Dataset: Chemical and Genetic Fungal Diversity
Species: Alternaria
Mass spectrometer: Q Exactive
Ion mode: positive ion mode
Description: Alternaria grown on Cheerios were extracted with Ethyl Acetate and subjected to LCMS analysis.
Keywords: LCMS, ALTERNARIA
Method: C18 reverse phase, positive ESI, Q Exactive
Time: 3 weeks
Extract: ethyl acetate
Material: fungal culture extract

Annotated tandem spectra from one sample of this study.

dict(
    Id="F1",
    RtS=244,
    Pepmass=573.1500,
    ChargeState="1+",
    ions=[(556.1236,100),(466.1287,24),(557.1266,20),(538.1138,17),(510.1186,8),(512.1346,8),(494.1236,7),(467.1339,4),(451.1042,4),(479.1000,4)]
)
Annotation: C30H25N2O10+; most likely C30H21NO10 as [M+NH4]+. No structure assigned. (p = 0.96).
Assigned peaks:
  556.1236 C30H22NO10+ (loss of NH3)
  538.1138 C30H20NO9+ (loss of H2O + NH3)
  512.1346 C29H22NO8+ (loss of CH3NO2)
  510.1186 C29H20NO8+ (loss of CH5NO2)
  494.1236 C29H20NO7+ (loss of CH5NO3)
  466.1287 C28H20NO6+
  451.1042 C24H19O9+

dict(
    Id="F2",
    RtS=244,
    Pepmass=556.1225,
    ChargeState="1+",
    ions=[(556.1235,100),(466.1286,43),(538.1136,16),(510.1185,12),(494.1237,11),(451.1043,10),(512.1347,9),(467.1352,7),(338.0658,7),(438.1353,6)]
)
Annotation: C30H22NO10+; most likely C30H21NO10 as [M+H]+. No structure assigned. (p = 0.97).
Assigned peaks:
  556.1235 precursor
  538.1136 C30H20NO9+ (loss of H2O)
  512.1347 C29H22NO8+ (loss of CO2)
  510.1185 C29H20NO8+ (loss of CH2O2)
  494.1237 C29H20NO7+ (loss of CH2O3)
  467.1352 C28H21NO6+•
  466.1286 C28H20NO6+ (loss of C2H2O4)
  451.1043 C24H19O9+
  438.1353 C27H20NO5+
  338.0658 C18H12NO6+

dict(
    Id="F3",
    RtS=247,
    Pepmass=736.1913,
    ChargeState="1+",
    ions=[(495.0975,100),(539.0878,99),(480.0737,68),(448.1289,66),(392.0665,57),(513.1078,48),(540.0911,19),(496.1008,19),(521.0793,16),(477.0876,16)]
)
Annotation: No annotation.

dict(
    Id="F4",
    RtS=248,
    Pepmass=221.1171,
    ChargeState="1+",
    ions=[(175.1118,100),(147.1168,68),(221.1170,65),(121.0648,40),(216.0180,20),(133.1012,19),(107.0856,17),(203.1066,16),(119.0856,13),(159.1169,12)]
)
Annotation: Composition C13H17O3+; not identified further. (p = 1.00).
Assigned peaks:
  221.1170 precursor
  203.1066 C13H15O2+ (loss of H2O)
  175.1118 C12H15O+ (loss of CH2O2)
  159.1169 C12H15+ (loss of CH2O3)
  147.1168 C11H15+ (loss of C2H2O3)
  133.1012 C10H13+ (loss of C3H4O3)
  121.0648 C8H9O+
  119.0856 C9H11+
  107.0856 C8H11+

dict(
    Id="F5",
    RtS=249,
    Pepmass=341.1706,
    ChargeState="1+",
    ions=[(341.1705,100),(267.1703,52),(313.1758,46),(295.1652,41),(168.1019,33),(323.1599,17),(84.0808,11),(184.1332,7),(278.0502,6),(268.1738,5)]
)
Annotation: C16H25N2O6+; most likely C16H24N2O6 as [M+H]+. No structure assigned. (p = 0.87).
Assigned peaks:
  341.1705 precursor
  323.1599 C16H23N2O5+ (loss of H2O)
  313.1758 C15H25N2O5+ (loss of CO)
  295.1652 C15H23N2O4+ (loss of CH2O2)
  267.1703 C14H23N2O3+ (loss of C2H2O3)
  184.1332 C10H18NO2+
  168.1019 C9H14NO2+
  84.0808 C5H10N+
